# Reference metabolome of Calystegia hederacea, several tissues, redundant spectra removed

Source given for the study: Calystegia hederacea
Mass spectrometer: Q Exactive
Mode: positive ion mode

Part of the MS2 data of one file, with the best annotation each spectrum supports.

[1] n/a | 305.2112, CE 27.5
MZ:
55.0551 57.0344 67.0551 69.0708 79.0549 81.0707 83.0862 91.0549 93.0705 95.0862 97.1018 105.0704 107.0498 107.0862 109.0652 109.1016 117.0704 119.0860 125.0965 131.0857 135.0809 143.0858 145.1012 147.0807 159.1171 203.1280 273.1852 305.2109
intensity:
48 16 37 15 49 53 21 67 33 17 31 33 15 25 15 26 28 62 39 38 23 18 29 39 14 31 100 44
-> Ion formula C19H29O3+; adduct and structure open. (p = 1.00).
Annotated peaks: 305.2109: precursor; 273.1852: C18H25O2+ (loss of CH4O); 159.1171: C12H15+; 147.0807: C10H11O+; 145.1012: C11H13+; 143.0858: C11H11+; 135.0809: C9H11O+; 131.0857: C10H11+; 125.0965: C8H13O+; 119.0860: C9H11+; 117.0704: C9H9+; 109.1016: C8H13+; 109.0652: C7H9O+; 107.0862: C8H11+; 107.0498: C7H7O+; 105.0704: C8H9+; 97.1018: C7H13+; 95.0862: C7H11+; 93.0705: C7H9+; 91.0549: C7H7+; 83.0862: C6H11+; 81.0707: C6H9+; 79.0549: C6H7+; 69.0708: C5H9+; 67.0551: C5H7+; 57.0344: C3H5O+; 55.0551: C4H7+

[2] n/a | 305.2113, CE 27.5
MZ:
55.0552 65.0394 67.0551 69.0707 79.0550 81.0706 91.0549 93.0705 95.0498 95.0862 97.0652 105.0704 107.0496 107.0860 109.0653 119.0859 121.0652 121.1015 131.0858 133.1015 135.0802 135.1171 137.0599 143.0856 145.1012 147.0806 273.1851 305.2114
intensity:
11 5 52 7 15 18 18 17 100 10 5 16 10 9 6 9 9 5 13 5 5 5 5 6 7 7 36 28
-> Ion formula C19H29O3+; adduct and structure open. (p = 1.00).
Annotated peaks: 305.2114: precursor; 273.1851: C18H25O2+ (loss of CH4O); 147.0806: C10H11O+; 145.1012: C11H13+; 143.0856: C11H11+; 137.0599: C8H9O2+; 135.1171: C10H15+; 135.0802: C9H11O+; 133.1015: C10H13+; 131.0858: C10H11+; 121.1015: C9H13+; 121.0652: C8H9O+; 119.0859: C9H11+; 109.0653: C7H9O+; 107.0860: C8H11+; 107.0496: C7H7O+; 105.0704: C8H9+; 97.0652: C6H9O+; 95.0862: C7H11+; 95.0498: C6H7O+; 93.0705: C7H9+; 91.0549: C7H7+; 81.0706: C6H9+; 79.0550: C6H7+; 69.0707: C5H9+; 67.0551: C5H7+; 65.0394: C5H5+; 55.0552: C4H7+

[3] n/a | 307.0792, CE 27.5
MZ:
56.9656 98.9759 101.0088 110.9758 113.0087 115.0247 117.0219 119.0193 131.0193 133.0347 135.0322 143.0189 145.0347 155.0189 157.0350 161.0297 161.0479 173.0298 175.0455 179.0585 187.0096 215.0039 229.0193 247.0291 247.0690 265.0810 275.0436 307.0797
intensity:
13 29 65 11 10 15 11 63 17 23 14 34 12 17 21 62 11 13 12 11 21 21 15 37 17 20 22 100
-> Not annotated.

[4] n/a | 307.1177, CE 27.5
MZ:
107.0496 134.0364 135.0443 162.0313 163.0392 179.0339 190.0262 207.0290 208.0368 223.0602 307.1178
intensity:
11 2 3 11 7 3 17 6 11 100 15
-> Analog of 7-[[(2R)-3,3-dimethyloxiran-2-yl]methoxy]-6-methoxychromen-2-one (COc1cc2ccc(=O)oc2cc1OCC1OC1(C)C); mass difference +30.0106, +CH2O. (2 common, 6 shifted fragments) Likely C16H18O6, observed as [M+H]+. Treat the relationship as a lead only.
Annotated peaks: 307.1178: precursor; 223.0602: C11H11O5+ (loss of C5H8O); 208.0368: C10H8O5+•; 179.0339: C9H7O4+; 163.0392: C9H7O3+; 135.0443: C8H7O2+; 107.0496: C7H7O+

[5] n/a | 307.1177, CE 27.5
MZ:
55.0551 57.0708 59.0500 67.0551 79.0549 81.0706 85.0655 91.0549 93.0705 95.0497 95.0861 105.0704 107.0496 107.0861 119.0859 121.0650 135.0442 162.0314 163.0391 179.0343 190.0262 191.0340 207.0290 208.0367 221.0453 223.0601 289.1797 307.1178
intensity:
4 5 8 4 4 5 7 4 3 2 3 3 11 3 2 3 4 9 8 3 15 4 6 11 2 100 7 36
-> Ion C16H19O6+, likely [M+H]+ of C16H18O6; structure open. Class: Coumarins and derivatives. (p = 0.77).
Annotated peaks: 307.1178: precursor; 223.0601: C11H11O5+ (loss of C5H8O); 208.0367: C10H8O5+•; 207.0290: C10H7O5+; 190.0262: C10H6O4+•; 163.0391: C9H7O3+; 135.0442: C8H7O2+; 107.0496: C7H7O+; 91.0549: C7H7+; 85.0655: C5H9O+; 81.0706: C6H9+; 79.0549: C6H7+; 67.0551: C5H7+; 59.0500: C3H7O+; 57.0708: C4H9+

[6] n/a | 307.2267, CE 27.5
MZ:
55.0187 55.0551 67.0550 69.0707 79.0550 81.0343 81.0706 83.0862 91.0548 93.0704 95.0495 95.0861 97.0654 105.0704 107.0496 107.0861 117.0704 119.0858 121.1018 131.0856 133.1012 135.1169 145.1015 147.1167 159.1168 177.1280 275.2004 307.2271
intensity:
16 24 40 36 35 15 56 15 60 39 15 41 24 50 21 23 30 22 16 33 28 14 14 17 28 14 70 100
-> Ion formula C19H31O3+; adduct and structure open. (p = 1.00).
Chance of each structure for C19H30O3 [M+H]+: CCC=CCC1C(=O)C=CC1CCCCCCCC(=O)OC, p=10%; none of these, p=90%
Annotated peaks: 307.2271: precursor; 275.2004: C18H27O2+ (loss of CH4O); 177.1280: C12H17O+; 159.1168: C12H15+; 147.1167: C11H15+; 145.1015: C11H13+; 135.1169: C10H15+; 133.1012: C10H13+; 131.0856: C10H11+; 121.1018: C9H13+; 119.0858: C9H11+; 117.0704: C9H9+; 107.0861: C8H11+; 107.0496: C7H7O+; 105.0704: C8H9+; 97.0654: C6H9O+; 95.0861: C7H11+; 95.0495: C6H7O+; 93.0704: C7H9+; 91.0548: C7H7+; 83.0862: C6H11+; 81.0706: C6H9+; 81.0343: C5H5O+; 79.0550: C6H7+; 69.0707: C5H9+; 67.0550: C5H7+; 55.0551: C4H7+; 55.0187: C3H3O+

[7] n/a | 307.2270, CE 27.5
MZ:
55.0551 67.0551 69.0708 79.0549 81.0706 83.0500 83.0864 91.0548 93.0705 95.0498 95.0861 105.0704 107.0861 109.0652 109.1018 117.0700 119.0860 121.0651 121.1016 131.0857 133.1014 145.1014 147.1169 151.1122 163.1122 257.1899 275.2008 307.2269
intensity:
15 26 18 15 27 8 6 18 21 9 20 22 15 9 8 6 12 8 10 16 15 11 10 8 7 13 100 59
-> Ion formula C19H31O3+; adduct and structure open. (p = 1.00).
Chance of each structure for C19H30O3 [M+H]+: CCC=CCC1C(=O)C=CC1CCCCCCCC(=O)OC, p=10%; none of these, p=90%
Annotated peaks: 307.2269: precursor; 275.2008: C18H27O2+ (loss of CH4O); 257.1899: C18H25O+ (loss of CH6O2); 163.1122: C11H15O+; 151.1122: C10H15O+; 147.1169: C11H15+; 145.1014: C11H13+; 133.1014: C10H13+; 131.0857: C10H11+; 121.1016: C9H13+; 121.0651: C8H9O+; 119.0860: C9H11+; 117.0700: C9H9+; 109.1018: C8H13+; 109.0652: C7H9O+; 107.0861: C8H11+; 105.0704: C8H9+; 95.0861: C7H11+; 95.0498: C6H7O+; 93.0705: C7H9+; 91.0548: C7H7+; 83.0864: C6H11+; 83.0500: C5H7O+; 81.0706: C6H9+; 79.0549: C6H7+; 69.0708: C5H9+; 67.0551: C5H7+; 55.0551: C4H7+

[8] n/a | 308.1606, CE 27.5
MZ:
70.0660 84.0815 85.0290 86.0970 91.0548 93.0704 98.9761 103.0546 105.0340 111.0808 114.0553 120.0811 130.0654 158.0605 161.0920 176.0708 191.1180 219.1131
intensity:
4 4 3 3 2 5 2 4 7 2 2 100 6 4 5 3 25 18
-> Ion C15H22N3O4+, likely [M+H]+ of C15H21N3O4; structure open. Class: Polypeptides. (p = 0.96).
Chance of each structure for C15H21N3O4 [M+H]+: Phe-Ala-Ala, CC(NC(=O)C(C)NC(=O)C(N)Cc1ccccc1)C(=O)O, p=45%; H-Ala-Phe-Ala-OH, CC(N)C(=O)NC(Cc1ccccc1)C(=O)NC(C)C(=O)O, p=4%; none of these, p=51%
Annotated peaks: 219.1131: C12H15N2O2+ (loss of C3H7NO2); 191.1180: C11H15N2O+; 161.0920: C6H13N2O3+; 130.0654: C9H8N+; 120.0811: C8H10N+; 105.0340: C7H5O+; 103.0546: C8H7+; 93.0704: C7H9+; 84.0815: C5H10N+; 70.0660: C4H8N+

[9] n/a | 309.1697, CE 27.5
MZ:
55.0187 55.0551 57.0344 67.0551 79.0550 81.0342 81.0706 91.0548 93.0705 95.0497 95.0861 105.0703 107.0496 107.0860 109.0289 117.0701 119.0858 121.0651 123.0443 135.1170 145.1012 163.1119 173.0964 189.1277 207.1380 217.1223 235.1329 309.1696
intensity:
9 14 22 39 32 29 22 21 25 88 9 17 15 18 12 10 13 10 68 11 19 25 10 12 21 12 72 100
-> Ion formula C17H25O5+; adduct and structure open. (p = 0.98).
Annotated peaks: 309.1696: precursor; 235.1329: C14H19O3+ (loss of C3H6O2); 217.1223: C14H17O2+ (loss of C3H8O3); 207.1380: C13H19O2+; 189.1277: C13H17O+; 173.0964: C12H13O+; 163.1119: C11H15O+; 145.1012: C11H13+; 135.1170: C10H15+; 123.0443: C7H7O2+; 121.0651: C8H9O+; 119.0858: C9H11+; 117.0701: C9H9+; 109.0289: C6H5O2+; 107.0860: C8H11+; 107.0496: C7H7O+; 105.0703: C8H9+; 95.0861: C7H11+; 95.0497: C6H7O+; 93.0705: C7H9+; 91.0548: C7H7+; 81.0706: C6H9+; 81.0342: C5H5O+; 79.0550: C6H7+; 67.0551: C5H7+; 57.0344: C3H5O+; 55.0551: C4H7+; 55.0187: C3H3O+

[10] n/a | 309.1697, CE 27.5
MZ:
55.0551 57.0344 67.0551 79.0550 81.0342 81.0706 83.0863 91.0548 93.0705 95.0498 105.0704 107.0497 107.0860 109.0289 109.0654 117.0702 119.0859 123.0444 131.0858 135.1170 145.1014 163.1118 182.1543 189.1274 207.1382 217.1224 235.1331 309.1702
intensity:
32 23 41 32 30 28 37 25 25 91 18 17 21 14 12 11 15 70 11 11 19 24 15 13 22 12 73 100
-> Ion formula C17H25O5+; adduct and structure open. (p = 0.98).
Annotated peaks: 309.1702: precursor; 235.1331: C14H19O3+ (loss of C3H6O2); 217.1224: C14H17O2+ (loss of C3H8O3); 207.1382: C13H19O2+; 189.1274: C13H17O+; 163.1118: C11H15O+; 145.1014: C11H13+; 135.1170: C10H15+; 131.0858: C10H11+; 123.0444: C7H7O2+; 119.0859: C9H11+; 117.0702: C9H9+; 109.0654: C7H9O+; 109.0289: C6H5O2+; 107.0860: C8H11+; 107.0497: C7H7O+; 105.0704: C8H9+; 95.0498: C6H7O+; 93.0705: C7H9+; 91.0548: C7H7+; 83.0863: C6H11+; 81.0706: C6H9+; 81.0342: C5H5O+; 79.0550: C6H7+; 67.0551: C5H7+; 57.0344: C3H5O+; 55.0551: C4H7+

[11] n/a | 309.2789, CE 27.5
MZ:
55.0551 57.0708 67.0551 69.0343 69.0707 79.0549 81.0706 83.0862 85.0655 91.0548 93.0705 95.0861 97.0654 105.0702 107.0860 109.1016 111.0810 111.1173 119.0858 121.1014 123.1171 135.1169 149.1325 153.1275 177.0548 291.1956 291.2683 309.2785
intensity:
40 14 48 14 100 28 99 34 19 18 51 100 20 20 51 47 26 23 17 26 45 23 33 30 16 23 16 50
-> Ion formula C20H37O2+; adduct and structure open. (p = 1.00).
Annotated peaks: 309.2785: precursor; 291.2683: C20H35O+ (loss of H2O); 153.1275: C10H17O+; 149.1325: C11H17+; 135.1169: C10H15+; 123.1171: C9H15+; 121.1014: C9H13+; 119.0858: C9H11+; 111.1173: C8H15+; 111.0810: C7H11O+; 109.1016: C8H13+; 107.0860: C8H11+; 105.0702: C8H9+; 97.0654: C6H9O+; 95.0861: C7H11+; 93.0705: C7H9+; 91.0548: C7H7+; 85.0655: C5H9O+; 83.0862: C6H11+; 81.0706: C6H9+; 79.0549: C6H7+; 69.0707: C5H9+; 69.0343: C4H5O+; 67.0551: C5H7+; 57.0708: C4H9+; 55.0551: C4H7+

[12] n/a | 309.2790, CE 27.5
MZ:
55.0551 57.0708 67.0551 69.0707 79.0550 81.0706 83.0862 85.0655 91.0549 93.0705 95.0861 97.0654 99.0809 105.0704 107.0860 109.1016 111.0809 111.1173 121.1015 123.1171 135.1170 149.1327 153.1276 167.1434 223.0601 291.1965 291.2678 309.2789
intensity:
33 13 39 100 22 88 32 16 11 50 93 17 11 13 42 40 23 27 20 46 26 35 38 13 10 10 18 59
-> Ion formula C20H37O2+; adduct and structure open. (p = 1.00).
Annotated peaks: 309.2789: precursor; 167.1434: C11H19O+; 153.1276: C10H17O+; 149.1327: C11H17+; 135.1170: C10H15+; 123.1171: C9H15+; 121.1015: C9H13+; 111.1173: C8H15+; 111.0809: C7H11O+; 109.1016: C8H13+; 107.0860: C8H11+; 105.0704: C8H9+; 99.0809: C6H11O+; 97.0654: C6H9O+; 95.0861: C7H11+; 93.0705: C7H9+; 91.0549: C7H7+; 85.0655: C5H9O+; 83.0862: C6H11+; 81.0706: C6H9+; 79.0550: C6H7+; 69.0707: C5H9+; 67.0551: C5H7+; 57.0708: C4H9+; 55.0551: C4H7+

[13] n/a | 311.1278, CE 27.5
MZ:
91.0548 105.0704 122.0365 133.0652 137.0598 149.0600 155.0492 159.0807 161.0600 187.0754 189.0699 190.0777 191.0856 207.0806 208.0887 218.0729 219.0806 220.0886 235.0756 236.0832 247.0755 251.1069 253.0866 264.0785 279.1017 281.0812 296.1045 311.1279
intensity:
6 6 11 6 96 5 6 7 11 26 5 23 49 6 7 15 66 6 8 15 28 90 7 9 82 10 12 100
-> Ion formula C19H19O4+; adduct and structure open. (p = 1.00).
Annotated peaks: 311.1279: precursor; 296.1045: C18H16O4+•; 281.0812: C17H13O4+ (loss of C2H6); 279.1017: C18H15O3+ (loss of CH4O); 253.0866: C16H13O3+ (loss of C3H6O); 251.1069: C17H15O2+ (loss of C2H4O2); 247.0755: C17H11O2+ (loss of C2H8O2); 236.0832: C16H12O2+•; 235.0756: C16H11O2+ (loss of C3H8O2); 219.0806: C16H11O+ (loss of C3H8O3); 218.0729: C16H10O+•; 207.0806: C15H11O+; 191.0856: C15H11+; 190.0777: C15H10+•; 189.0699: C15H9+; 187.0754: C12H11O2+; 161.0600: C10H9O2+; 159.0807: C11H11O+; 155.0492: C11H7O+; 149.0600: C9H9O2+; 137.0598: C8H9O2+; 133.0652: C9H9O+; 122.0365: C7H6O2+•; 105.0704: C8H9+; 91.0548: C7H7+

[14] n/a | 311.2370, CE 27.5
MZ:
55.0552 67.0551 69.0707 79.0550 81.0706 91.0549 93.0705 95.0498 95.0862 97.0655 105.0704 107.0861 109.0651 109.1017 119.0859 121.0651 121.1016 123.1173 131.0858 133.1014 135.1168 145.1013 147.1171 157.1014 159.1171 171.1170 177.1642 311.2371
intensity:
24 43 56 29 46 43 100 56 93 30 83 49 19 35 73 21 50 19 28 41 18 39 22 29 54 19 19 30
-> Ion formula C22H31O+; adduct and structure open. (p = 0.99).
Chance of each structure: Desogestrel, C#CC1(O)CCC2C3CCC4=CCCCC4C3C(=C)CC21CC as [M+H]+, p=7%; CC(C=CC=C(C)C1=CC2=C(C)CCCC2(C)CCC1)=CC=O as [M+H]+, p=7%; CC(C=CC=C(C)C1=CC2=C(CCC1)CCCC2(C)C)=CC=O as [M+H]+, p=6%; CC12Cc3cocc3CC1CCC1C2CCC2(C)C1CCC2(C)O as [M+H-H2O]+, p=4%; none of these, p=76%
Annotated peaks: 311.2371: precursor; 177.1642: C13H21+; 171.1170: C13H15+; 159.1171: C12H15+; 157.1014: C12H13+; 147.1171: C11H15+; 145.1013: C11H13+; 135.1168: C10H15+; 133.1014: C10H13+; 131.0858: C10H11+; 123.1173: C9H15+; 121.1016: C9H13+; 121.0651: C8H9O+; 119.0859: C9H11+; 109.1017: C8H13+; 109.0651: C7H9O+; 107.0861: C8H11+; 105.0704: C8H9+; 97.0655: C6H9O+; 95.0862: C7H11+; 95.0498: C6H7O+; 93.0705: C7H9+; 91.0549: C7H7+; 81.0706: C6H9+; 79.0550: C6H7+; 69.0707: C5H9+; 67.0551: C5H7+; 55.0552: C4H7+

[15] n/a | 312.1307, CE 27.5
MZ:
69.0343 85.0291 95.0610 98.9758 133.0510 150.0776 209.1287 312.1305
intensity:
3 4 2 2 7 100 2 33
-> Ion C12H18N5O5+, likely [M+H]+ of C12H17N5O5; structure open. (p = 0.96).
Annotated peaks: 312.1305: precursor; 150.0776: C6H8N5+; 133.0510: C6H5N4+

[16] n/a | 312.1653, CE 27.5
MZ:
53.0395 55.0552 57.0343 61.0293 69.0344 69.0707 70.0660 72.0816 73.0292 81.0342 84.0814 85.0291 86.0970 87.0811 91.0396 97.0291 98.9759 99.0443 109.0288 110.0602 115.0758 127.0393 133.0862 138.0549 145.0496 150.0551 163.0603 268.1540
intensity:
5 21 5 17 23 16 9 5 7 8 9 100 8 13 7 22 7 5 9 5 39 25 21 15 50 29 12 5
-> Ion formula C12H26NO8+; adduct and structure open. (p = 0.99).
Annotated peaks: 163.0603: C6H11O5+; 150.0551: C8H8NO2+; 145.0496: C6H9O4+; 133.0862: C6H13O3+; 127.0393: C6H7O3+; 115.0758: C6H11O2+; 109.0288: C6H5O2+; 99.0443: C5H7O2+; 97.0291: C5H5O2+; 91.0396: C3H7O3+; 87.0811: C5H11O+; 85.0291: C4H5O2+; 81.0342: C5H5O+; 73.0292: C3H5O2+; 69.0707: C5H9+; 69.0344: C4H5O+; 61.0293: C2H5O2+; 57.0343: C3H5O+; 55.0552: C4H7+; 53.0395: C4H5+

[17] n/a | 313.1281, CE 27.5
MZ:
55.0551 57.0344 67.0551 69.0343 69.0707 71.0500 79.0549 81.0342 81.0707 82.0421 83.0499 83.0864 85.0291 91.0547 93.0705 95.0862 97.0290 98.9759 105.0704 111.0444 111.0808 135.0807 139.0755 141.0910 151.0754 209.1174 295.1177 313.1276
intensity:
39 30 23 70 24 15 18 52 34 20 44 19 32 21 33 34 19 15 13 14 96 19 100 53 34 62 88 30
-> Ion formula C15H21O7+; adduct and structure open. (p = 0.99).
Annotated peaks: 313.1276: precursor; 295.1177: C15H19O6+ (loss of H2O); 209.1174: C12H17O3+; 151.0754: C9H11O2+; 141.0910: C8H13O2+; 139.0755: C8H11O2+; 135.0807: C9H11O+; 111.0808: C7H11O+; 111.0444: C6H7O2+; 105.0704: C8H9+; 97.0290: C5H5O2+; 95.0862: C7H11+; 93.0705: C7H9+; 91.0547: C7H7+; 85.0291: C4H5O2+; 83.0864: C6H11+; 83.0499: C5H7O+; 81.0707: C6H9+; 81.0342: C5H5O+; 79.0549: C6H7+; 71.0500: C4H7O+; 69.0707: C5H9+; 69.0343: C4H5O+; 67.0551: C5H7+; 57.0344: C3H5O+; 55.0551: C4H7+

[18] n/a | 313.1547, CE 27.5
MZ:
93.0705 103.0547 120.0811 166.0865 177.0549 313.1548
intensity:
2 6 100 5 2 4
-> [M+H]+ of C18H20N2O3: Phe-Phe, NC(Cc1ccccc1)C(=O)NC(Cc1ccccc1)C(=O)O, or an isomer much like it. (p = 0.96).
Chance of each structure for C18H20N2O3 [M+H]+: Phe-Phe, NC(Cc1ccccc1)C(=O)NC(Cc1ccccc1)C(=O)O, p=96%; none of these, p=4%
Annotated peaks: 313.1548: precursor; 166.0865: C9H12NO2+; 120.0811: C8H10N+; 103.0547: C8H7+

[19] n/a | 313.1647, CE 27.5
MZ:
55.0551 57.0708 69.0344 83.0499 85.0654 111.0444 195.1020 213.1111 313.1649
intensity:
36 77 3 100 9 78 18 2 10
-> Ion formula C16H25O6+; adduct and structure open. (p = 0.99).
Annotated peaks: 313.1649: precursor; 195.1020: C11H15O3+; 111.0444: C6H7O2+; 85.0654: C5H9O+; 83.0499: C5H7O+; 57.0708: C4H9+; 55.0551: C4H7+

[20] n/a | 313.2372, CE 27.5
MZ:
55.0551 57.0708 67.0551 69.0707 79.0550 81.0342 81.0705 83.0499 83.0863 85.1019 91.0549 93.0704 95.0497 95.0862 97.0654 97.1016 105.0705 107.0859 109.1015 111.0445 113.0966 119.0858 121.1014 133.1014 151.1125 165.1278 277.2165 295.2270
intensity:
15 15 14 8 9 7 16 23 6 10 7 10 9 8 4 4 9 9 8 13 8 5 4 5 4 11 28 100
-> Ion formula C18H33O4+; adduct and structure open. (p = 1.00).
Annotated peaks: 295.2270: C18H31O3+ (loss of H2O); 277.2165: C18H29O2+ (loss of 2 H2O); 165.1278: C11H17O+; 151.1125: C10H15O+; 133.1014: C10H13+; 119.0858: C9H11+; 113.0966: C7H13O+; 111.0445: C6H7O2+; 109.1015: C8H13+; 107.0859: C8H11+; 105.0705: C8H9+; 97.1016: C7H13+; 95.0862: C7H11+; 95.0497: C6H7O+; 93.0704: C7H9+; 91.0549: C7H7+; 85.1019: C6H13+; 83.0863: C6H11+; 83.0499: C5H7O+; 81.0705: C6H9+; 81.0342: C5H5O+; 79.0550: C6H7+; 69.0707: C5H9+; 67.0551: C5H7+; 57.0708: C4H9+; 55.0551: C4H7+
